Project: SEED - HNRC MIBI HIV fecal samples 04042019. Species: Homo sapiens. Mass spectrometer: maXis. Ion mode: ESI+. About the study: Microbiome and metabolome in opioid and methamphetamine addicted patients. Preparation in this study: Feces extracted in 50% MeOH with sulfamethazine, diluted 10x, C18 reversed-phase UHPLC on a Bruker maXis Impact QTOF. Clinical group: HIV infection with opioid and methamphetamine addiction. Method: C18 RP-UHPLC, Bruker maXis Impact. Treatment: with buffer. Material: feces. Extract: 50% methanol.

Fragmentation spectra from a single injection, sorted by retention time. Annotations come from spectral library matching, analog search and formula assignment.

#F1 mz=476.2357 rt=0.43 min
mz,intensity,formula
81.0326,56,C5H5O+
85.0278,166,C4H5O2+
87.0457,66,
97.0287,385,C5H5O2+
99.0430,57,C5H7O2+
101.0594,123,C5H9O2+
113.0594,320,C6H9O2+
114.0605,49,
117.0529,71,
127.0391,118,C6H7O3+
127.0750,87,C7H11O2+
139.0732,196,
143.0702,999,C7H11O3+
144.0729,147,
145.0448,54,
155.0698,192,C8H11O3+
161.0802,96,C7H13O4+
164.9271,56,
185.0815,537,C9H13O4+
203.0930,254,C12H13NO2+•
204.0961,48,
243.1258,53,
The ion is C18H38NO13+. Confidence 0.92.

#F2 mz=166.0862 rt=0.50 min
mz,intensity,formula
77.0376,50,
79.0553,113,
84.9594,107,
91.0550,105,C7H7+ benzyl/tropylium
93.0710,63,
103.0540,894,C8H7+ (CH5NO2 lost)
104.0559,56,
105.0447,45,
110.0355,80,
120.0804,999,C8H10N+ phenylalanine immonium
121.0811,88,
Neutral formula C9H11NO2 ([M+H]+); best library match Phenylalanine, SMILES NC(Cc1ccccc1)C(=O)O. Class: Organic acids and derivatives / Carboxylic acids and derivatives.

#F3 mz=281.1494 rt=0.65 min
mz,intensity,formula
72.0803,63,C4H10N+ valine immonium
91.0536,199,C7H7+ benzyl/tropylium
116.0717,29,
119.0491,217,C8H7O+ (C6H14N2O3 lost)
129.1011,38,
136.0753,999,C8H10NO+ tyrosine immonium
137.0798,70,
165.0535,49,
Putatively Tyrosyl-Valine (C14H20N2O4, [M+H]+): c1(CC(N)C(=O)NC(C(=O)O)C(C)C)ccc(O)cc1. Class: Carboxylic acids and derivatives.

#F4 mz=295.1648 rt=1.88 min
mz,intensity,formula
91.0544,150,C7H7+
103.0406,28,
119.0480,185,
136.0761,999,C8H10NO+ (C7H13NO3 lost)
137.0786,57,
147.0417,26,
[M+H]+ of C15H22N2O4: H-Tyr-Leu-OH, CC(C)CC(NC(=O)C(N)Cc1ccc(O)cc1)C(=O)O, or an isomer much like it. Likely class: Carboxylic acids and derivatives. Confidence 0.95.
Ranked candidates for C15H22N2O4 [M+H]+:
H-Tyr-Leu-OH, CC(C)CC(NC(=O)C(N)Cc1ccc(O)cc1)C(=O)O (0.41)
H-Tyr-Ile-OH, CCC(C)C(NC(=O)C(N)Cc1ccc(O)cc1)C(=O)O (0.09)
other (0.50)

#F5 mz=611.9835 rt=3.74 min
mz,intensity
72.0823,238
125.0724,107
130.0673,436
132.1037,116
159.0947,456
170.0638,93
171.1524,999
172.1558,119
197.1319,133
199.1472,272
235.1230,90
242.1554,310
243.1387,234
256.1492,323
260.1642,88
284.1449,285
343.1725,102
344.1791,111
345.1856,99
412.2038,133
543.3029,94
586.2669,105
Not annotated.

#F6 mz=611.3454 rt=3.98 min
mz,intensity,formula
86.0970,23,
129.1009,54,
159.0920,21,
180.1023,25,
289.1536,25,
301.1557,131,
302.1655,24,
329.1521,55,
343.1682,166,C24H23O2+
344.1730,352,C19H24N2O4+•
345.1786,78,
359.1603,33,
361.1776,20,
466.2355,34,
468.2512,999,C28H36O6+•
469.2543,341,
470.2563,46,
486.2616,27,
593.3339,504,C33H45N4O6+ (H2O lost)
594.3359,254,
595.3324,37,
611.3470,41,precursor
Ion C33H47N4O7+, likely [M+H]+ of C33H46N4O7; structure open. Likely class: Tetrapyrroles and derivatives. Confidence 0.98.
Ranked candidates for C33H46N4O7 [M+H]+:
CCC1C(C=C2NC(Cc3[nH]c(CC4NC(=O)C(C(C)O)=C4C)c(C)c3CCC(=O)O)=C(CCC(=O)O)C2C)NC(=O)C1C (0.06)
CC=C1C(O)NC(Cc2[nH]c(C=c3[nH]c(=C(O)C4NC(=O)C(C)C4CC)c(C)c3CCC(=O)O)c(CCC(=O)O)c2C)C1C (0.06)
other (0.88)

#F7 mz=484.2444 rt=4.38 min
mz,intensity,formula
126.0902,47,
152.0701,90,C8H10NO2+
180.1011,51,C10H14NO2+
271.1445,42,C16H19N2O2+
281.1357,51,
299.1418,111,
331.1300,44,
331.1667,289,C21H21N3O+•
332.1680,122,
341.1531,45,C24H21O2+ (C2H13N3O4 lost)
358.1523,59,
359.1611,999,C19H23N2O5+ (C7H11NO lost)
360.1652,107,
The ion is C26H34N3O6+. Likely class: Tetrapyrroles and derivatives. Confidence 0.98.

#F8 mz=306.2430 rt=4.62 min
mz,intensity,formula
69.0698,13,C5H9+
79.0526,15,
80.0495,282,C5H6N+
81.0540,15,
83.0860,22,C6H11+
125.0947,13,
306.2433,999,precursor
The ion is C19H32NO2+. Confidence 1.00.

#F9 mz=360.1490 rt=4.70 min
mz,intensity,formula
243.0908,160,C17H11N2+ (C8H7N lost)
333.1387,43,C24H17N2+ (HCN lost)
342.1120,31,
343.1222,100,C25H15N2+ (NH3 lost)
345.1234,28,
358.1339,51,
360.1492,999,precursor
Ion C25H18N3+, likely [M+H]+ of C25H17N3; structure open. Confidence 0.96.
Ranked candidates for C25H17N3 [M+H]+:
Turbomycin A, C1=Nc2ccccc2C1=C(c1c[nH]c2ccccc12)c1c[nH]c2ccccc12 (0.25)
2,3-bis(1H-indol-3-yl)quinoline, c1ccc2nc(-c3c[nH]c4ccccc34)c(-c3c[nH]c4ccccc34)cc2c1 (0.05)
2-[bis(1H-indol-2-yl)methylidene]indole, C1=c2ccccc2=NC1=C(c1cc2ccccc2[nH]1)c1cc2ccccc2[nH]1 (0.04)
other (0.66)

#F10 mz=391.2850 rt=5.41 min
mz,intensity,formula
107.0860,292,C8H11+
119.0851,182,C9H11+
121.1011,158,C9H13+
133.1012,204,C10H13+
145.1014,275,C11H13+
147.1163,436,C11H15+
159.1175,252,C12H15+
161.1333,428,C12H17+
175.1477,149,C13H19+
199.1485,200,C15H19+ (C9H20O4 lost)
201.1638,407,C15H21+ (C9H18O4 lost)
213.1634,279,C16H21+ (C8H18O4 lost)
215.1794,379,C16H23+ (C8H16O4 lost)
227.1791,149,C17H23+ (C7H16O4 lost)
309.2587,440,
319.2411,235,C24H31+ (H8O4 lost)
327.2693,642,
328.2696,186,
337.2529,400,C24H33O+ (3 H2O lost)
355.2631,999,C24H35O2+ (2 H2O lost)
356.2675,172,
373.2746,177,C24H37O3+ (H2O lost)
Putatively 12-Ketolithocholic acid (C24H38O4, [M+H]+): C(CC(C)C1CCC2C3CCC4CC(O)CCC4(C)C3CC(=O)C12C)C(=O)O. (Steroids and steroid derivatives)

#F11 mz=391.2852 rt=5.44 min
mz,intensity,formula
107.0851,275,C8H11+
119.0851,187,C9H11+
121.1007,238,C9H13+
133.1018,327,C10H13+
135.1167,243,C10H15+
145.1002,312,C11H13+
147.1168,501,C11H15+
149.1324,237,C11H17+
159.1168,368,C12H15+
161.1325,534,C12H17+
199.1475,348,C15H19+ (C9H20O4 lost)
201.1632,360,C15H21+ (C9H18O4 lost)
213.1626,291,
215.1789,495,C16H23+ (C8H16O4 lost)
309.2584,619,C23H33+ (CH6O4 lost)
319.2420,193,C24H31+ (H8O4 lost)
327.2694,676,
328.2723,189,
337.2514,376,C24H33O+ (3 H2O lost)
355.2642,999,C24H35O2+ (2 H2O lost)
356.2689,247,
373.2729,192,C24H37O3+ (H2O lost)
C24H38O4, seen as [M+H]+. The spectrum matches 12-Ketolithocholic acid, CC(CCC(=O)O)C1CCC2C3CCC4CC(O)CCC4(C)C3CC(=O)C12C (MSI level 2). Belongs to Lipids and lipid-like molecules > Steroids and steroid derivatives.

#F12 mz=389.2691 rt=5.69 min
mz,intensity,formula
105.0686,158,
107.0855,222,C8H11+
145.1006,792,C11H13+
147.1166,999,C11H15+
149.1322,284,C11H17+
159.1169,232,C12H15+
161.1324,257,C12H17+
171.1166,141,C13H15+
199.1480,361,C15H19+ (C9H18O4 lost)
201.1625,219,
211.1482,214,C16H19+ (C8H18O4 lost)
213.1638,263,C16H21+ (C8H16O4 lost)
243.1395,141,
307.2421,245,C23H31+ (CH6O4 lost)
309.2585,567,C23H33+ (CH4O4 lost)
325.2519,891,C23H33O+ (CH2O2 + H2O lost)
326.2578,182,
335.2382,166,
337.2546,174,
353.2482,263,C24H33O2+ (2 H2O lost)
355.2618,321,
371.2588,154,C24H35O3+ (H2O lost)
The ion is C24H37O4+. Likely class: Steroids and steroid derivatives. Confidence 1.00.

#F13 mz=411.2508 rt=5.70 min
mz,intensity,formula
107.0857,113,C8H11+
119.0855,866,C9H11+
135.0783,115,C7H12NaO+
145.1014,59,C11H13+
147.1163,49,C11H15+
149.0923,51,
173.1300,56,
309.2513,112,
395.2974,114,
411.2519,999,precursor
Ion C24H36NaO4+, likely [M+Na]+ of C24H36O4; structure open. Likely class: Steroids and steroid derivatives. Confidence 0.95.
Ranked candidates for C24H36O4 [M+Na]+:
3,12-Diketocholanic acid, CC(CCC(=O)O)C1CCC2C3CCC4CC(=O)CCC4(C)C3CC(=O)C12C (0.45)
7alpha-hydroxy-3-oxochol-4-en-24-oate, CC(CCC(=O)O)C1CCC2C3C(O)CC4=CC(=O)CCC4(C)C3CCC12C (0.23)
3,6-Diketocholanic acid, CC(CCC(=O)O)C1CCC2C3CC(=O)C4CC(=O)CCC4(C)C3CCC12C (0.08)
other (0.24)

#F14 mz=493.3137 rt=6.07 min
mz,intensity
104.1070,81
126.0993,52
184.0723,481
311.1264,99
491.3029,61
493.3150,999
Not annotated.

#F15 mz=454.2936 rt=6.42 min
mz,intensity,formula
85.1009,28,
95.0847,57,C7H11+
113.1355,30,
119.0826,36,
165.0929,29,
239.2309,37,
282.2774,208,
283.2830,26,
313.2740,999,C19H37O3+ (C2H8NO4P lost)
314.2781,178,
315.2738,39,
316.1894,44,
[M+H]+ of LPE 16:0, C21H44NO7P (rule-based lipid annotation). The spectrum gives chain length, not branching or attachment site.

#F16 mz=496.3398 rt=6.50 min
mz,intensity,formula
86.0968,69,C5H12N+
104.1068,219,C5H14NO+
105.1089,16,
124.9998,63,C2H6O4P+
166.0630,31,
184.0731,999,C5H15NO4P+
185.0753,44,
186.0759,12,
258.1077,19,
313.2752,59,
419.2578,10,
478.3305,50,C24H49NO6P+ (H2O lost)
479.3317,15,
493.3141,10,
496.3380,156,precursor
[M+H]+ of LPC 16:0, C24H50NO7P (rule-based lipid annotation). The spectrum gives chain length, not branching or attachment site.

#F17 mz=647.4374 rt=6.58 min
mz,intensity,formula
87.0438,68,C4H7O2+
89.0597,440,C4H9O2+
121.0647,304,C8H9O+
131.0703,57,C6H11O3+
133.0858,745,C6H13O3+
134.0895,54,
147.0805,262,C10H11O+
149.0962,110,C10H13O+
163.1118,61,C11H15O+
165.0912,309,C10H13O2+
175.0971,54,C8H15O4+
177.1125,294,C8H17O4+
191.1069,65,C12H15O2+
209.1177,109,C12H17O3+
221.1387,49,C10H21O5+
233.1903,979,C16H25O+
234.1940,165,
259.2059,96,C18H27O+
275.2378,42,
277.2166,999,C18H29O2+
278.2201,210,
321.2431,82,C20H33O3+
Ion C34H63O11+, likely [M+H]+ of C34H62O11; structure open. Confidence 0.94.
Ranked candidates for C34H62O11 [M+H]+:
Oxtoxynol-10, CC(C)(C)CC(C)(C)c1ccc(OCCOCCOCCOCCOCCOCCOCCOCCOCCOCCO)cc1 (0.45)
CCCCCCCCc1ccc(OCCOCCOCCOCCOCCOCCOCCOCCOCCOCCO)cc1 (0.10)
CC(C)(C)CC(C)(C)c1ccccc1OCCOCCOCCOCCOCCOCCOCCOCCOCCOCCO (0.04)
other (0.41)

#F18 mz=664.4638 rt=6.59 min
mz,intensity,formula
89.0598,402,C4H9O2+
121.0648,203,C8H9O+
131.0701,70,C6H11O3+
133.0858,882,C6H13O3+
147.0803,183,C10H11O+
149.0963,71,C10H13O+
165.0911,296,C10H13O2+
175.0970,74,C8H15O4+
177.1123,397,C8H17O4+
191.1068,70,C12H15O2+
209.1172,119,C12H17O3+
221.1384,97,C10H21O5+
233.1905,719,C16H25O+
234.1940,132,
259.2058,88,C18H27O+
277.2166,999,C18H29O2+
278.2202,211,
321.2430,150,C20H33O3+
535.3124,97,C26H47O11+ (C8H19N lost)
647.4370,313,C34H63O11+ (NH3 lost)
648.4406,135,
664.4631,370,precursor
Ion C34H66NO11+, likely [M+NH4]+ of C34H62O11; structure open. Confidence 0.95.
Ranked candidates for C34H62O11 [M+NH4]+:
Oxtoxynol-10, CC(C)(C)CC(C)(C)c1ccc(OCCOCCOCCOCCOCCOCCOCCOCCOCCOCCO)cc1 (0.47)
CCCCCCCCc1ccc(OCCOCCOCCOCCOCCOCCOCCOCCOCCOCCO)cc1 (0.09)
CCCCCC(C)(C)c1ccc(OCCOCCOCCOCCOCCOCCOCCOCCOCCOCCO)cc1 (0.03)
other (0.41)

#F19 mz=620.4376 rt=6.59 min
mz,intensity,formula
89.0598,409,C4H9O2+
121.0647,262,C8H9O+
131.0699,60,C6H11O3+
133.0858,838,C6H13O3+
134.0893,56,
147.0804,193,C10H11O+
149.0958,77,C10H13O+
165.0911,355,C10H13O2+
177.1124,373,C8H17O4+
191.1067,67,C12H15O2+
209.1172,141,C12H17O3+
221.1383,84,C10H21O5+
233.1904,769,C16H25O+
234.1938,138,
259.2059,91,C18H27O+
277.2166,999,C18H29O2+
278.2202,222,
321.2429,152,C20H33O3+
491.2855,152,C24H43O10+ (C8H19N lost)
603.4106,320,C32H59O10+ (NH3 lost)
604.4138,131,
620.4369,249,precursor
Ion C32H62NO10+, likely [M+NH4]+ of C32H58O10; structure open. Likely class: Benzene and substituted derivatives. Confidence 0.97.
Ranked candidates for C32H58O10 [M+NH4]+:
Igepal CA, CC(C)(C)CC(C)(C)c1ccc(OCCOCCOCCOCCOCCOCCOCCOCCOCCO)cc1 (0.44)
CCCCCCCCc1ccc(OCCOCCOCCOCCOCCOCCOCCOCCOCCO)cc1 (0.14)
other (0.42)

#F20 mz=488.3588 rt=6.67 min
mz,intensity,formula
89.0597,444,
121.0643,910,C8H9O+
122.0679,98,
133.0858,675,
147.0804,332,C10H11O+
149.0953,105,C10H13O+
165.0910,835,C10H13O2+
166.0945,76,
177.1124,262,
209.1174,274,C12H17O3+
233.1902,999,C16H25O+
234.1928,192,
271.1531,93,C14H23O5+
277.2161,855,
278.2206,166,
315.1792,70,C16H27O6+ (C10H23NO lost)
321.2425,85,
359.2061,689,C18H31O7+ (C8H19N lost)
360.2105,121,
381.1878,61,
471.3322,188,C26H47O7+ (NH3 lost)
472.3360,64,
The ion is C26H50NO7+. Likely class: Benzene and substituted derivatives. Confidence 1.00.

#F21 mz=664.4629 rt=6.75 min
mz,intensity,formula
87.0427,126,
89.0599,303,C4H9O2+
119.0500,93,C8H7O+
121.0655,143,C8H9O+
133.0855,999,C6H13O3+
134.0874,129,
147.0796,212,C10H11O+
149.0974,154,
150.0981,129,
165.0921,288,
177.1136,513,
233.1902,825,C16H25O+
234.1903,124,
235.1298,104,
277.2161,967,C18H29O2+
278.2213,281,
321.2482,202,
535.3096,195,C26H47O11+ (C8H19N lost)
536.3090,110,
647.4352,346,C34H63O11+ (NH3 lost)
648.4392,219,
664.4647,384,precursor
Ion C34H66NO11+, likely [M+NH4]+ of C34H62O11; structure open. Confidence 0.93.
Ranked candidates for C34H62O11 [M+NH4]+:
Oxtoxynol-10, CC(C)(C)CC(C)(C)c1ccc(OCCOCCOCCOCCOCCOCCOCCOCCOCCOCCO)cc1 (0.47)
CCCCCCCCc1ccc(OCCOCCOCCOCCOCCOCCOCCOCCOCCOCCO)cc1 (0.09)
CCCCCC(C)(C)c1ccc(OCCOCCOCCOCCOCCOCCOCCOCCOCCOCCO)cc1 (0.03)
other (0.41)

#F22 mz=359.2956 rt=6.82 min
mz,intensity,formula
81.0702,272,C6H9+
93.0700,232,C7H9+
95.0858,423,C7H11+
107.0849,515,C8H11+
109.1008,479,C8H13+
119.0855,154,C9H11+
121.1010,542,C9H13+
133.1016,185,C10H13+
135.1168,999,C10H15+
147.1178,249,
149.1320,755,C11H17+
159.1172,187,C12H15+
161.1320,272,C12H17+ (C12H22O2 lost)
163.1484,506,C12H19+ (C12H20O2 lost)
177.1267,241,C12H17O+ (C12H22O lost)
177.1645,241,C13H21+ (C11H18O2 lost)
189.1634,295,C14H21+ (C10H18O2 lost)
195.1383,320,C12H19O2+ (C12H20 lost)
235.1714,154,
249.1834,178,
323.2720,231,
359.2937,534,precursor
The ion is C24H39O2+. Likely class: Steroids and steroid derivatives. Confidence 1.00.

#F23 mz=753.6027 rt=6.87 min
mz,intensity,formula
121.1005,61,C9H13+
135.1169,106,C10H15+
149.1321,95,C11H17+
151.1118,36,
163.1474,56,C12H19+
181.1210,78,
195.1382,102,C12H19O2+
203.1799,61,C15H23+
205.1560,40,
209.1508,74,
223.1669,84,
235.1737,65,
249.1867,77,
263.1985,83,
277.2152,51,C18H29O2+
323.2755,89,
341.2843,141,C24H37O+
342.2842,38,
357.2780,185,C24H37O2+
358.2819,56,
359.2952,999,C24H39O2+
360.2993,218,
The ion is C48H81O6+. Likely class: Steroids and steroid derivatives. Confidence 1.00.

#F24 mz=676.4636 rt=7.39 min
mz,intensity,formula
89.0599,76,C4H9O2+
101.0594,999,C5H9O2+
102.0644,89,
121.0668,90,
133.0994,58,
233.1929,156,
277.2166,183,C18H29O2+
278.2163,57,
676.4634,260,precursor
Ion C35H66NO11+, likely [M+NH4]+ of C35H62O11; structure open. Likely class: Benzene and substituted derivatives. Confidence 0.97.
Ranked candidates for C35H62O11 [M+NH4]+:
CCC(=O)OCCOCCOCCOCCOCCOCCOCCOCCOCCOc1ccc(C(C)(C)CC(C)(C)C)cc1 (in silico) (0.11)
other (0.89)

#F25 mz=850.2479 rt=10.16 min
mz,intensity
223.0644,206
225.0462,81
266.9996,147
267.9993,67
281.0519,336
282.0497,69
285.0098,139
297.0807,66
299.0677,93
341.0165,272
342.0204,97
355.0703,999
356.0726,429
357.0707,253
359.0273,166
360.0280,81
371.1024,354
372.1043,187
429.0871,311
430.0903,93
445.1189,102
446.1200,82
Not annotated.

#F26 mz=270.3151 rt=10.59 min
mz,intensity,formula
186.2211,482,C12H28N+ (C6H12 lost)
187.2223,44,
254.2518,117,
270.3138,999,precursor
The ion is C18H40N+. Likely class: Organonitrogen compounds. Confidence 0.93.

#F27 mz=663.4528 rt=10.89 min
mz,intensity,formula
90.9774,63,
226.9516,86,
383.1387,107,
439.2052,348,
440.2079,130,
495.2664,999,C30H40O4P+ (C12H24 lost)
496.2653,315,
497.2697,53,
551.3297,493,C34H48O4P+ (C8H16 lost)
552.3347,261,C34H49O4P+•
607.3893,369,C38H56O4P+ (C4H8 lost)
608.3940,110,
609.3945,48,
663.4486,184,precursor
Putatively Tris(2,4-di-tert-butylphenyl)phosphate (C42H63O4P, [M+H]+): CC(C)(C)c1ccc(OP(=O)(Oc2ccc(C(C)(C)C)cc2C(C)(C)C)Oc2ccc(C(C)(C)C)cc2C(C)(C)C)c(C(C)(C)C)c1 Isomers are not excluded. Belongs to Organic acids and derivatives > Organic phosphoric acids and derivatives.
